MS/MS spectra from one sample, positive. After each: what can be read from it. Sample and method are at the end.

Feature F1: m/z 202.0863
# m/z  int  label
64.0683  0.02
86.0966  0.02
132.0805  0.25  C9H10N+ loss of C3H2O2
137.1251  0.02
143.0726  0.03
157.0883  0.04
158.0962  0.33  C11H12N+ loss of CO2
160.0756  1.00  C10H10NO+ loss of C2H2O
161.0792  0.10
184.0757  0.10  C12H10NO+ loss of H2O
202.0861  0.78  C12H12NO2+ precursor
-> Ion formula C12H12NO2+; adduct and structure open. Retention 2.3 min.

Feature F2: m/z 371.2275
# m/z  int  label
86.0963  0.01
87.0440  0.03
89.0597  1.00  C4H9O2+ (piece *CCOCCO)
107.0698  0.01
133.0858  0.45  C6H13O3+ (piece *CCOCCOCCO)
177.1119  0.11  C8H17O4+ (piece *CCOCCOCCOCCO)
216.1191  0.01
371.2258  0.01  C16H35O9+ precursor
-> Octaethylene glycol, OCCOCCOCCOCCOCCOCCOCCOCCO; C16H34O9, [M+H]+. No standard was run. Retention 2.5 min.
Chance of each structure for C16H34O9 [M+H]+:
  Octaethylene glycol, OCCOCCOCCOCCOCCOCCOCCOCCO: 92%
  other: 8%

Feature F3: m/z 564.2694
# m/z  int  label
56.0499  0.09  C3H6N+
74.0602  0.23  C3H8NO+
84.0443  0.09  C4H6NO+
86.0964  0.79  C5H12N+
91.9149  0.04
102.0550  0.09  C4H8NO2+
104.0528  0.04
133.0323  0.05  C5H9O2S+
135.0547  0.04  C7H7N2O+
140.0701  0.16  C7H10NO2+
150.0584  0.34  C5H12NO2S+
157.1334  0.92  C8H17N2O+
167.0816  0.18  C8H11N2O2+
168.0652  0.16  C8H10NO3+
170.0448  0.07  C7H8NO4+
185.0923  0.27  C8H13N2O3+
185.1283  0.73  C9H17N2O2+
197.1276  0.07  C10H17N2O2+
203.1023  0.83  C8H15N2O4+
213.0870  0.41  C9H13N2O4+
215.0845  0.05
215.1395  0.05  C10H19N2O3+
231.0766  0.07  C12H11N2O3+
231.0976  1.00  C9H15N2O5+
261.0897  0.52  C10H17N2O4S+
268.1638  0.32
279.0999  0.05
286.1750  0.15  C13H24N3O4+
362.1389  0.08
371.3812  0.04
380.1483  0.16  C14H26N3O7S+ loss of C9H16N2O2
392.2141  0.04  C15H30N5O7+ loss of C8H12O2S
397.2085  0.16  C18H29N4O6+ loss of C5H13NO3S
404.0080  0.04
422.8835  0.04
-> Ion C23H42N5O9S+, likely [M+H]+ of C23H41N5O9S; structure open. Retention 2.5 min.

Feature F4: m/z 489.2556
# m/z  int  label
76.0452  0.04
86.0964  1.00  C5H12N+
102.0547  0.07  C4H8NO2+
132.1019  0.09  C6H14NO2+
152.0580  0.04
201.1232  0.07  C9H17N2O3+
215.1393  0.40  C10H19N2O3+
243.1337  0.18  C11H19N2O4+
247.1302  0.14
358.1616  0.08
-> Ion C21H37N4O9+, likely [M+H]+ of C21H36N4O9; structure open. Retention 2.6 min.

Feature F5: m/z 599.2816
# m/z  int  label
70.0653  1.00  C4H8N+
98.0600  0.06  C5H8NO+
102.0549  0.01
126.0547  0.05  C6H8NO2+
141.1019  0.64  C7H13N2O+
142.1055  0.01
169.0969  0.33  C8H13N2O2+
188.0702  0.04  C11H10NO2+
195.1131  0.01
199.1075  0.15  C9H15N2O3+
205.0963  0.02
227.1022  0.14  C10H15N2O4+
266.1497  0.02
270.1243  0.01
316.1285  0.04  C16H18N3O4+
324.1563  0.02
342.1660  0.01
395.1928  0.04
431.1923  0.06  C21H27N4O6+ loss of C8H12N2O2
527.1215  0.01
528.2428  0.05
599.2827  0.02  C29H39N6O8+ precursor
-> Ion C29H39N6O8+, likely [M+H]+ of C29H38N6O8; structure open. Retention 2.8 min.
Chance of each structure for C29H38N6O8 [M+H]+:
  CC(N)C(=O)N1CCCC1C(=O)N1CCCC1C(=O)NC(CCC(=O)O)C(=O)NC(Cc1c[nH]c2ccccc12)C(=O)O (in silico): 22%
  other: 78%

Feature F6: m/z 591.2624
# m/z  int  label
53.9954  0.03
70.0653  0.90  C4H8N+
72.0810  0.05  C4H10N+
90.0382  0.04
100.9635  0.04
104.0526  0.26  C4H10NS+
115.0864  0.06  C5H11N2O+
129.1022  0.16  C6H13N2O+
153.1019  1.00  C8H13N2O+
180.9507  0.05
187.0887  0.05
201.1052  0.94  C9H17N2OS+
207.0793  0.19
229.1010  0.79
235.0920  0.07  C8H15N2O6+
254.1484  0.07
435.1736  0.49
501.0162  0.05
574.9936  0.05
580.7620  0.05
-> Ion C24H43N6O7S2+, likely [M+H]+ of C24H42N6O7S2; structure open. Class: Polypeptides. Retention 2.8 min.
Chance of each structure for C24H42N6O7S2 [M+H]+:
  CSCCC(NC(=O)C(CCSC)NC(=O)C1CCCN1C(=O)C(NC(=O)CN)C(C)C)C(=O)NCC(=O)O (in silico): 18%
  other: 82%

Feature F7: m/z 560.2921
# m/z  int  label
84.0446  0.04  C4H6NO+
86.0963  0.98  C5H12N+
102.0546  0.10  C4H8NO2+
132.1014  0.31  C6H14NO2+
157.1332  1.00  C8H17N2O+
181.0601  0.06  C8H9N2O3+
185.1283  0.68  C9H17N2O2+
185.9181  0.04
186.1324  0.04
227.0661  0.15  C9H11N2O5+
245.0767  0.04  C9H13N2O6+
247.1286  0.06  C10H19N2O5+
267.2196  0.06
307.3531  0.05
376.1722  0.05
484.0803  0.05
508.7734  0.04
531.4744  0.04
-> Ion C24H42N5O10+, likely [M+H]+ of C24H41N5O10; structure open. Retention 2.8 min.

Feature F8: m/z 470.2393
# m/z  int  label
70.0653  1.00  C4H8N+
98.0596  0.02
99.0170  0.01
115.8587  0.02
126.0546  0.02
141.1020  0.70  C7H13N2O+
169.0969  0.44  C8H13N2O2+
188.0704  0.03
205.0967  0.03
266.1490  0.02
284.1406  0.02
302.1491  0.28  C16H20N3O3+ loss of C8H12N2O2
399.2014  0.17  C21H27N4O4+ loss of C3H5NO
470.2396  0.03  C24H32N5O5+ precursor
-> Ion C24H32N5O5+, likely [M+H]+ of C24H31N5O5; structure open. Class: Polypeptides. Retention 2.8 min.
Chance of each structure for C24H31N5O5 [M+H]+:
  CC(N)C(=O)N1CCCC1C(=O)N1CCCC1C(=O)NC(Cc1c[nH]c2ccccc12)C(=O)O (in silico): 21%
  other: 79%

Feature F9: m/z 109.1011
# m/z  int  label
55.0547  0.08  C4H7+ loss of C4H6
65.0389  0.03
67.0545  0.98  C5H7+ loss of C3H6
68.0577  0.03
69.0702  0.05  C5H9+ loss of C3H4
72.9373  0.03
79.0544  0.05  C6H7+ loss of C2H6
81.0699  0.33  C6H9+ loss of C2H4
82.0731  0.01
87.0040  0.15
96.0089  0.02
107.0854  0.04
109.1010  1.00  C8H13+ precursor
-> Ion formula C8H13+; adduct and structure open. Retention 2.9 min.

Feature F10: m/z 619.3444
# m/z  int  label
70.0653  1.00  C4H8N+
72.0808  0.03
86.0964  0.15  C5H12N+
87.1234  0.02
120.0810  0.10  C8H10N+
127.0862  0.18  C6H11N2O+
145.0608  0.03
155.0813  0.55  C7H11N2O2+
166.0858  0.21  C9H12NO2+
185.1641  0.05  C10H21N2O+
207.1128  0.04  C11H15N2O2+
235.1074  0.19  C12H15N2O3+
242.1135  0.37  C10H16N3O4+
245.1747  0.03
253.1180  0.14  C12H17N2O4+
292.1300  0.04
389.1818  0.10  C19H25N4O5+
407.1921  0.70  C19H27N4O6+
408.1930  0.13
498.8135  0.03
551.5987  0.02
589.2976  0.03
604.2729  0.03
-> Ion C30H47N6O8+, likely [M+H]+ of C30H46N6O8; structure open. Retention 3.0 min.

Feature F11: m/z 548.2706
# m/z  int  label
53.0129  0.04
70.0653  1.00  C4H8N+
72.8859  0.05
86.0963  0.06  C5H12N+
120.0807  0.10  C8H10N+
127.0867  0.09  C6H11N2O+
131.0746  0.05
153.8770  0.05
155.0812  0.10  C7H11N2O2+
185.0908  0.12
213.0865  0.40  C9H13N2O4+
270.1085  0.12  C11H16N3O5+
344.1820  0.31  C15H26N3O6+
368.4065  0.06
454.5210  0.05
-> Ion C26H38N5O8+, likely [M+H]+ of C26H37N5O8; structure open. Retention 3.1 min.

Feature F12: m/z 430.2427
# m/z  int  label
67.9248  0.01
81.0699  0.08  C6H9+
83.0351  0.01
84.0806  0.08  C5H10N+
99.0438  0.05  C5H7O2+
102.0912  0.09  C5H12NO+
115.0388  0.11  C5H7O3+
123.1166  0.25  C9H15+
159.0651  0.23  C7H11O4+
176.0912  0.03
216.1228  1.00  C10H18NO4+
217.1267  0.05
242.1386  0.05  C12H20NO4+ loss of C9H16O4
262.8272  0.01
415.7349  0.01
430.2427  0.15  C21H36NO8+ precursor
-> Ion formula C21H36NO8+; adduct and structure open. Retention 3.1 min.

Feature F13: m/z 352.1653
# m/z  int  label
75.0024  0.01
120.0807  0.14  C8H10N+ phenylalanine immonium
121.9067  0.02
130.0650  0.34  C9H8N+ indolylmethyl (quinolinium)
132.0806  0.27  C9H10N+ (piece *Cc1c[nH]c2ccccc12)
144.0806  0.47  C10H10N+
146.0598  0.09  C9H8NO+
159.0915  1.00  C10H11N2+ tryptophan immonium
160.0754  0.02  C10H10NO+ loss of C10H12N2O2
160.0951  0.04
170.0596  0.24  C11H8NO+ loss of C9H14N2O2
293.1273  0.02  C18H17N2O2+ loss of C2H5NO
331.3149  0.02
335.1384  0.38  C20H19N2O3+ loss of NH3
336.1418  0.02
-> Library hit: Trp-Phe; C20H21N3O3; [M+H]+; NC(Cc1c[nH]c2ccccc12)C(=O)NC(Cc1ccccc1)C(=O)O. Retention 3.2 min.

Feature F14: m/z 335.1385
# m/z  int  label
50.0350  0.02
59.9341  0.02
80.1073  0.03
82.9414  0.02
83.9542  0.02
94.0528  0.02
120.0803  0.27  C8H10N+
130.0650  0.51  C9H8N+
144.0806  1.00  C10H10N+ loss of C10H9NO3
146.0598  0.37  C9H8NO+ loss of C11H11NO2
170.0598  0.29  C11H8NO+ loss of C9H11NO2
227.2343  0.03
250.8678  0.02
327.8908  0.03
335.1394  0.13  C20H19N2O3+ precursor
-> Ion formula C20H19N2O3+; adduct and structure open. Retention 3.2 min.

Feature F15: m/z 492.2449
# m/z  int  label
60.0448  0.34  C2H6NO+
70.0288  0.03
85.0397  0.11  C3H5N2O+
86.0964  0.12  C5H12N+
87.0553  0.04
115.0500  0.70  C4H7N2O2+
129.0652  0.05  C5H9N2O2+
130.0649  0.41  C9H8N+
132.0806  0.76  C9H10N+
132.1015  0.20  C6H14NO2+
133.0838  0.03
145.0604  0.03
155.1177  0.03
157.0604  0.07  C6H9N2O3+
158.0839  0.08
159.0916  0.26  C10H11N2+
169.0757  0.08  C11H9N2+
170.0594  0.07  C11H8NO+
173.1282  0.22  C8H17N2O2+
183.0914  0.11  C12H11N2+
187.0863  0.91  C11H11N2O+
188.0891  0.04
201.1026  0.04
201.1229  0.42  C9H17N2O3+
219.1335  0.36  C9H19N2O4+
220.1365  0.03
229.0966  0.08  C13H13N2O2+
232.0929  0.05  C8H14N3O5+
244.0926  0.10  C9H14N3O5+
246.1232  1.00  C13H16N3O2+
247.1262  0.07
256.1083  0.02
274.1179  0.72  C14H16N3O3+
275.1216  0.05
345.1758  0.03
361.1492  0.05  C17H21N4O5+ loss of C6H13NO2
-> Ion C23H34N5O7+, likely [M+H]+ of C23H33N5O7; structure open. Retention 3.2 min.
Chance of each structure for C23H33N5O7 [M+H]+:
  CC(C)CC(NC(=O)C(CO)NC(=O)C(Cc1c[nH]c2ccccc12)NC(=O)C(N)CO)C(=O)O (in silico): 11%
  CCC(C)C(NC(=O)C(CO)NC(=O)C(Cc1c[nH]c2ccccc12)NC(=O)C(N)CO)C(=O)O (in silico): 4%
  other: 85%

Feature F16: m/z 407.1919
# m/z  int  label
60.0445  0.02
62.9932  0.01
70.0653  1.00  C4H8N+
120.0808  0.07  C8H10N+
127.0864  0.16  C6H11N2O+
145.0603  0.02
155.0812  0.37  C7H11N2O2+
166.0856  0.20  C9H12NO2+
193.0081  0.02
207.1128  0.02
235.1077  0.04
242.1125  0.14  C10H16N3O4+ loss of C9H11NO2
253.1166  0.04
292.1286  0.02
338.9671  0.02
394.7721  0.02
407.1918  0.10  C19H27N4O6+ precursor
-> Ion C19H27N4O6+, likely [M+H]+ of C19H26N4O6; structure open. Retention 3.3 min.
Chance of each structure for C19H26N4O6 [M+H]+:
  O=C(CNC(=O)C1CCCN1)NC(CO)C(=O)NC(Cc1ccccc1)C(=O)O (in silico): 19%
  other: 81%

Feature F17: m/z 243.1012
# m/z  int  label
78.9556  0.04
79.9673  0.02
81.8839  0.02
90.0624  0.02
102.9188  0.03
105.0699  0.13  C8H9+ loss of C7H6O3
106.8961  0.03
107.0489  0.51  C7H7O+ hydroxybenzyl
123.0437  1.00  C7H7O2+ loss of C8H8O
133.0646  0.94  C9H9O+ loss of C6H6O2
149.0593  0.03  C9H9O2+ (piece *C1COc2cc(O)ccc2C1)
243.1006  0.04  C15H15O3+ precursor
-> [M+H]+, C15H14O3, c1(C2COc3cc(O)ccc3C2)ccc(O)cc1, Equol [level 2]. Retention 3.3 min.

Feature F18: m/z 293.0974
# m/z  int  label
70.0597  0.03
79.0499  0.04
86.0603  0.05  C4H8NO+
132.0654  0.62  C5H10NO3+ loss of C5H7NO5
160.0078  0.04
160.0602  1.00  C6H10NO4+ loss of C4H7NO4
293.0977  0.16  C10H17N2O8+ precursor
-> [M+H]+ of C10H16N2O8: EDTA, O=C(O)CN(CCN(CC(=O)O)CC(=O)O)CC(=O)O, or an isomer much like it. Class: Carboxylic acids and derivatives. Retention 3.4 min.
Chance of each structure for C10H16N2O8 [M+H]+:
  EDTA, O=C(O)CN(CCN(CC(=O)O)CC(=O)O)CC(=O)O: 45%
  other: 55%

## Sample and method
Source: Mus musculus
Acquired on: Q Exactive
Preparation in this study: Plasma extracted with 80% methanol, lyophilized, resuspended in 50% methanol; 5 µL injected on C18 reverse-phase UHPLC, Q Exactive, positive mode, data-dependent MS/MS.
Time: day 64
Social defeat: yes
Latitude and longitude as deposited: 40.10 N, 107.25 W
Method: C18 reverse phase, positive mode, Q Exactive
Strain: C57BL/6N
Material: blood plasma
Treatment: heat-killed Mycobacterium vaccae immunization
Setting: chronic disruption of rhythms
Dataset: ONR Primary - plasma
Accession: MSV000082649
